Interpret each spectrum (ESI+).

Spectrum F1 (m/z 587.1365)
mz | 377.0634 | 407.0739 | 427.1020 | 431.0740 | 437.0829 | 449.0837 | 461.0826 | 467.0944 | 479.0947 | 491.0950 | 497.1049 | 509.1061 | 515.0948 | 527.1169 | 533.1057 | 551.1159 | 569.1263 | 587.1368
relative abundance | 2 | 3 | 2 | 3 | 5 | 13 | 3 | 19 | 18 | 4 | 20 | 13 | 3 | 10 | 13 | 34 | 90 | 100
ann | C19H14NaO7+ | C20H16NaO8+ | - | - | C21H18NaO9+ | C22H18NaO9+ | - | C22H20NaO10+ | C23H20NaO10+ | - | C23H22NaO11+ (C3H6O3 lost) | - | - | C24H24NaO12+ (C2H4O2 lost) | - | - | C26H26NaO13+ (H2O lost) | C26H28NaO14+ (precursor)
Result: [M+Na]+ of C26H28O14. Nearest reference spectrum Schaftoside, O=c1cc(-c2ccc(O)cc2)oc2c(C3OCC(O)C(O)C3O)c(O)c(C3OC(CO)C(O)C(O)C3O)c(O)c12; the fit is partial, so an isomer is as likely. Alternative with the same formula: Isoschaftoside (O=c1cc(-c2ccc(O)cc2)oc2c(C3OC(CO)C(O)C(O)C3O)c(O)c(C3OCC(O)C(O)C3O)c(O)c12). Observed at 4.0 min.

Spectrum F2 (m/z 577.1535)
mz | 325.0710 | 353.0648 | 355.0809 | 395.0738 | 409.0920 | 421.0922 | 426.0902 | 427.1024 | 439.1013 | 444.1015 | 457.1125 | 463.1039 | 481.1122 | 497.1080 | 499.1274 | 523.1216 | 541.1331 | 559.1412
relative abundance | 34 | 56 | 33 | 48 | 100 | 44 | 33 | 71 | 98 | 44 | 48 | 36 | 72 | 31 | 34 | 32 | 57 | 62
ann | C18H13O6+ | C19H13O7+ | C19H15O7+ | - | C22H17O8+ | - | - | C22H19O9+ | C23H19O9+ | - | C23H21O10+ | C25H19O9+ | C25H21O10+ (C2H8O4 lost) | C25H21O11+ (C2H8O3 lost) | - | C27H23O11+ (3 H2O lost) | C27H25O12+ (2 H2O lost) | -
Result: Ion formula C27H29O14+; adduct and structure open. (p = 1.00). Observed at 4.1 min.
Candidates for C27H30O15 [M+H-H2O]+, with the chance of each: 0.20 Vicenin 2, O=c1cc(-c2ccc(O)cc2)oc2c(C3OC(CO)C(O)C(O)C3O)c(O)c(C3OC(CO)C(O)C(O)C3O)c(O)c12; 0.06 O=c1c(-c2ccc(O)cc2)coc2c(C3OC(CO)C(O)C(O)C3O)c(O)c(C3OC(CO)C(O)C(O)C3O)c(O)c12; 0.74 other

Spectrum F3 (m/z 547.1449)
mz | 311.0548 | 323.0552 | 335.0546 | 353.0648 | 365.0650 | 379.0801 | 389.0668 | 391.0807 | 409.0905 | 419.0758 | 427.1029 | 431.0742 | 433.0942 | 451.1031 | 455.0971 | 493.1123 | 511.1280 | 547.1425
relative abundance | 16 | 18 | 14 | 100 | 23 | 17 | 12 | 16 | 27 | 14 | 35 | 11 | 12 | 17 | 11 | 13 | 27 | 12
ann | C17H11O6+ | C18H11O6+ | C19H11O6+ | C19H13O7+ | C20H13O7+ | C21H15O7+ | - | - | C22H17O8+ | C23H15O8+ | C22H19O9+ | - | C24H17O8+ | C24H19O9+ (C2H8O4 lost) | C23H19O10+ (C3H8O3 lost) | C26H21O10+ (3 H2O lost) | - | C26H27O13+ (precursor)
Result: Ion formula C26H27O13+; adduct and structure open. (p = 0.95). Observed at 4.5 min.

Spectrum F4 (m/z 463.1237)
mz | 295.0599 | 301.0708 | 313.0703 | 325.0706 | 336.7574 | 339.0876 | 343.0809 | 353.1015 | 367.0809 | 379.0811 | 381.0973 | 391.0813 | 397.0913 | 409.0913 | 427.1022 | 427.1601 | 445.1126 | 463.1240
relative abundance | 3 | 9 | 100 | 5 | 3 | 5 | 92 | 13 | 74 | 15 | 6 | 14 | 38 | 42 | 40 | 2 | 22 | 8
ann | - | C16H13O6+ | C17H13O6+ | C18H13O6+ | - | C19H15O6+ | C18H15O7+ | C20H17O6+ | C20H15O7+ (C2H8O4 lost) | C21H15O7+ (CH8O4 lost) | C21H17O7+ (CH6O4 lost) | C22H15O7+ (H8O4 lost) | C21H17O8+ (CH6O3 lost) | C22H17O8+ (3 H2O lost) | C22H19O9+ (2 H2O lost) | - | C22H21O10+ (H2O lost) | C22H23O11+ (precursor)
Result: Ion formula C22H23O11+; adduct and structure open. (p = 1.00). Observed at 4.5 min.

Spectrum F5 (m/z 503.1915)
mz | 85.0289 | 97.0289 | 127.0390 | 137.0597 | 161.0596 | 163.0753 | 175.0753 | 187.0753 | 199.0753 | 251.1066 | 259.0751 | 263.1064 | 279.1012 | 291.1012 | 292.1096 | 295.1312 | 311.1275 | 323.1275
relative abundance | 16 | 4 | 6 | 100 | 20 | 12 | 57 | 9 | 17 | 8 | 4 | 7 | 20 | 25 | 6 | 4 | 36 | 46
ann | C4H5O2+ | - | C6H7O3+ | C8H9O2+ | C10H9O2+ | C10H11O2+ | C11H11O2+ | C12H11O2+ | C13H11O2+ | C17H15O2+ | - | C18H15O2+ | C18H15O3+ | C19H15O3+ | - | - | C19H19O4+ | C20H19O4+
Result: Ion formula C26H31O10+; adduct and structure open. (p = 1.00). Observed at 4.7 min.

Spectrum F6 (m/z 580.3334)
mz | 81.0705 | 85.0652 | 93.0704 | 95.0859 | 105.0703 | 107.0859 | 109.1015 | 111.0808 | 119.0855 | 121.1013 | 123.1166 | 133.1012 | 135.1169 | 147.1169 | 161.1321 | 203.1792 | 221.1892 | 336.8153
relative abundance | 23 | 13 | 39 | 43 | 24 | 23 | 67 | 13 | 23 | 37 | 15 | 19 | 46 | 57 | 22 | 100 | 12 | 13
ann | C6H9+ | C5H9O+ | C7H9+ | C7H11+ | C8H9+ | C8H11+ | C8H13+ | C7H11O+ | C9H11+ | C9H13+ | C9H15+ | C10H13+ | C10H15+ | C11H15+ | C12H17+ | C15H23+ | C15H25O+ | -
Result: Likely formula C27H46O12 ([M+NH4]+, ion C27H50NO12+). (p = 0.97). Observed at 4.8 min.

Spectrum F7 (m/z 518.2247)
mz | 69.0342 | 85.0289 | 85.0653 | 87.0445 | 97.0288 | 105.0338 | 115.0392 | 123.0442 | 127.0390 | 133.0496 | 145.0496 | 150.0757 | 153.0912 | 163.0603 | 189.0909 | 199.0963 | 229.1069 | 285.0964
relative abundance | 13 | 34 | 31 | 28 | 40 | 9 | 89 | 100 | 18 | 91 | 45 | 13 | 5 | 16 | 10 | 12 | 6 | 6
ann | C4H5O+ | C4H5O2+ | C5H9O+ | C4H7O2+ | C5H5O2+ | C7H5O+ | C5H7O3+ | C7H7O2+ | C6H7O3+ | C5H9O4+ | C6H9O4+ | C5H12NO4+ | C9H13O2+ | C6H11O5+ | C12H13O2+ | C10H15O4+ | C11H17O5+ | C13H17O7+
Result: Likely formula C23H32O12 ([M+NH4]+, ion C23H36NO12+). (p = 0.98). Observed at 5.1 min.

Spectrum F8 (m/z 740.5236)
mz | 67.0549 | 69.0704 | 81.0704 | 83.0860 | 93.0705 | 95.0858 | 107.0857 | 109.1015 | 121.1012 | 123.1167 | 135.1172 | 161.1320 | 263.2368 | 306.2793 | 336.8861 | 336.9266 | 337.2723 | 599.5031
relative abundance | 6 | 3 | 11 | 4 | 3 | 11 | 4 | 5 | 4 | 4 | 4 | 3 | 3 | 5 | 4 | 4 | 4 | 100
ann | C5H7+ | - | C6H9+ | - | - | C7H11+ | - | C8H13+ | - | - | - | - | - | C20H36NO+ | - | - | - | C39H67O4+
Result: Fragments are those of a phosphatidylethanolamine. Mass fits PE 36:4, C41H74NO8P, as [M+H]+. Observed at 6.6 min.

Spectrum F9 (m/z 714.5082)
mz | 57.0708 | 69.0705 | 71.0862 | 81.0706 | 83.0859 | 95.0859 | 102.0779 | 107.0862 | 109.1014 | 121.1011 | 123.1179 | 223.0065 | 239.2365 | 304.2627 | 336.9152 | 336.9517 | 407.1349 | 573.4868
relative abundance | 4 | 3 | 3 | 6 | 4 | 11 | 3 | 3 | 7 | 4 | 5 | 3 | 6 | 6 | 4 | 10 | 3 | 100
ann | C4H9+ | - | - | C6H9+ | - | C7H11+ | - | - | C8H13+ | C9H13+ | C9H15+ | - | C16H31O+ | C20H34NO+ | - | - | - | C37H65O4+
Result: PE 34:3, C39H72NO8P, [M+H]+; phosphatidylethanolamine by its class-specific fragments. Observed at 6.7 min.

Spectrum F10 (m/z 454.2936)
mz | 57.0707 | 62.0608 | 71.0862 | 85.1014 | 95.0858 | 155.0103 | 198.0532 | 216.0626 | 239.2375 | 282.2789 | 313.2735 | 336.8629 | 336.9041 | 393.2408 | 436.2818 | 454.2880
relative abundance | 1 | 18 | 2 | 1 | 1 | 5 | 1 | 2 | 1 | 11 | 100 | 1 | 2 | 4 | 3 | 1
ann | - | C2H8NO+ | - | - | - | C3H8O5P+ | - | - | - | C18H36NO+ | C19H37O3+ | - | - | C19H38O6P+ (C2H7NO lost) | - | C21H45NO7P+ (precursor)
Result: Level 3: LPE 16:0 | C21H44NO7P | [M+H]+. Observed at 7.0 min.

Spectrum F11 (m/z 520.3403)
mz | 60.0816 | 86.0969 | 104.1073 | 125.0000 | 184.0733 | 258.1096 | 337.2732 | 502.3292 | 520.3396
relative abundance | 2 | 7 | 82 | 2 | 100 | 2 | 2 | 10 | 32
ann | - | C5H12N+ | C5H14NO+ | - | C5H15NO4P+ | - | - | C26H49NO6P+ (H2O lost) | C26H51NO7P+ (precursor)
Result: LPC 18:2, C26H50NO7P, [M+H]+; lysophosphatidylcholine by its class-specific fragments. Double-bond position and branching are not determined. Observed at 7.2 min.

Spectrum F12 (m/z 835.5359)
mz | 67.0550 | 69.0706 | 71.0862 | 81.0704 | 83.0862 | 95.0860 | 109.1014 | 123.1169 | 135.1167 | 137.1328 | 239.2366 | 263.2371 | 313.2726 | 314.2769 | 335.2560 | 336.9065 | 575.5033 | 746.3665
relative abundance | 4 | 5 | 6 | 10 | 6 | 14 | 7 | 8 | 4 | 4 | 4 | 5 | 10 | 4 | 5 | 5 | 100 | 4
ann | C5H7+ | C5H9+ | C5H11+ | C6H9+ | C6H11+ | C7H11+ | C8H13+ | C9H15+ | - | C10H17+ | C16H31O+ | C18H31O+ | C19H37O3+ | - | - | - | C37H67O4+ | -
Result: Likely formula C43H79O13P ([M+H]+, ion C43H80O13P+). (p = 0.94). Observed at 7.3 min.

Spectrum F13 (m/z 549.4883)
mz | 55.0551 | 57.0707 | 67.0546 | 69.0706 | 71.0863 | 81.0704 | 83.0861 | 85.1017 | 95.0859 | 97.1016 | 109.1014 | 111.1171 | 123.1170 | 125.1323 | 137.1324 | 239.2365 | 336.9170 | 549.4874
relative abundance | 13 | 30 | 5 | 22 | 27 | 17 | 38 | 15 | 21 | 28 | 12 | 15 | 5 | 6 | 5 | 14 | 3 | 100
ann | C4H7+ | C4H9+ | C5H7+ | C5H9+ | C5H11+ | C6H9+ | C6H11+ | C6H13+ | C7H11+ | C7H13+ | C8H13+ | C8H15+ | C9H15+ | C9H17+ | C10H17+ | C16H31O+ | - | C35H65O4+ (precursor)
Result: Ion formula C35H65O4+; adduct and structure open. (p = 0.97). Observed at 7.4 min.

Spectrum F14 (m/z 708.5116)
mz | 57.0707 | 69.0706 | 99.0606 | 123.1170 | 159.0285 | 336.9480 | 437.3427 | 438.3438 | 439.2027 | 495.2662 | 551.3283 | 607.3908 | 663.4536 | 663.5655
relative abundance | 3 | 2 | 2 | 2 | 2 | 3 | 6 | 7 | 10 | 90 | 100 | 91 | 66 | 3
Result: Unknown. Observed at 7.6 min.

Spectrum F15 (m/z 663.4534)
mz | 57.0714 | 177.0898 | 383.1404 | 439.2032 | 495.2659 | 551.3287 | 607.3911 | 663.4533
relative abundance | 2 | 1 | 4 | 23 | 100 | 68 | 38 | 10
ann | - | - | C22H24O4P+ | C26H32O4P+ | C30H40O4P+ | C34H48O4P+ | C38H56O4P+ (C4H8 lost) | C42H64O4P+ (precursor)
Result: Putatively Tris(2,4-di-tert-butylphenyl)phosphate (C42H63O4P, [M+H]+): c1(C(C)(C)C)cc(C(C)(C)C)ccc1OP(=O)(Oc1ccc(C(C)(C)C)cc1C(C)(C)C)Oc1ccc(C(C)(C)C)cc1C(C)(C)C. Observed at 8.0 min.

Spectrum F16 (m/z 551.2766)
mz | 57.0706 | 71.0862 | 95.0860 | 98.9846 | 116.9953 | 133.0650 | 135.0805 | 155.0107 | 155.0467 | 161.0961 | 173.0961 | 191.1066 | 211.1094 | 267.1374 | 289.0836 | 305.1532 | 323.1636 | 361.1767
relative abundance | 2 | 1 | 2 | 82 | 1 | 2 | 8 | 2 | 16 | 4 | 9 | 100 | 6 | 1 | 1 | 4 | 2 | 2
ann | - | - | - | H4O4P+ | - | - | C9H11O+ | - | C4H12O4P+ | - | C12H13O+ | C12H15O2+ | C8H20O4P+ | - | - | - | - | -
Result: Likely formula C29H43O8P ([M+H]+, ion C29H44O8P+). (p = 0.91). Observed at 8.0 min.
Candidates for C29H43O8P [M+H]+, with the chance of each: 0.20 CCCCOP(=O)(OCCCC)OCC(O)COc1ccc(C(C)(C)c2ccc(OCC3CO3)cc2)cc1 (in silico); 0.80 other

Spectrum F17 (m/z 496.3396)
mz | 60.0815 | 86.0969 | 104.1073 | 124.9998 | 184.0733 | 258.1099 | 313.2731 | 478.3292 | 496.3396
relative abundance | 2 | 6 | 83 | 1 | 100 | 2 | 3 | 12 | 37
ann | - | C5H12N+ | C5H14NO+ | - | C5H15NO4P+ | - | - | C24H49NO6P+ (H2O lost) | C24H51NO7P+ (precursor)
Result: Level 3: LPC 16:0 | C24H50NO7P | [M+H]+. Branching and the place of the chain on the backbone are not determined. Observed at 8.1 min.

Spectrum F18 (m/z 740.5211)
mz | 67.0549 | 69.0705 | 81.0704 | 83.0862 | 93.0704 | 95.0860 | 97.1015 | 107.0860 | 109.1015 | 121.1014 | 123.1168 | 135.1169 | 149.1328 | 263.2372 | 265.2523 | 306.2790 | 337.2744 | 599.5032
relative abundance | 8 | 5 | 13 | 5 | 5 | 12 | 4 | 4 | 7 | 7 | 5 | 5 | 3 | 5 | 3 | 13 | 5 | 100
ann | C5H7+ | C5H9+ | C6H9+ | C6H11+ | C7H9+ | C7H11+ | - | - | C8H13+ | C9H13+ | C9H15+ | C10H15+ | - | C18H31O+ | - | C20H36NO+ | C21H37O3+ | C39H67O4+
Result: Fragments are those of a phosphatidylethanolamine. Mass fits PE 36:4, C41H74NO8P, as [M+H]+. Observed at 8.1 min.

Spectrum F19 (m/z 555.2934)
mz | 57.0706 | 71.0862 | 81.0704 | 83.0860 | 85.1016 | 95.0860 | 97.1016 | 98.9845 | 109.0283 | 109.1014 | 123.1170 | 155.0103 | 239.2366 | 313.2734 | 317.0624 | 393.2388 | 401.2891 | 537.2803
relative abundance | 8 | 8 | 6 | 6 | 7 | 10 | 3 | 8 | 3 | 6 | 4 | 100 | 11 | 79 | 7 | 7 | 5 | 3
ann | C4H9+ | C5H11+ | C6H9+ | C6H11+ | C6H13+ | C7H11+ | - | H4O4P+ | - | C8H13+ | - | C3H8O5P+ | C16H31O+ | C19H37O3+ | C9H18O10P+ | C19H38O6P+ | C22H41O6+ | -
Result: [M+H-H2O]+ of LPI 16:0, C25H49O12P. (p = 0.91). Observed at 8.5 min.

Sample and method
Source: Glycine max
Mass spectrometer: Orbitrap Fusion
Setting: botanical garden, adult live plants
Project: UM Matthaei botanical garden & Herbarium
Tags: Plant peptides
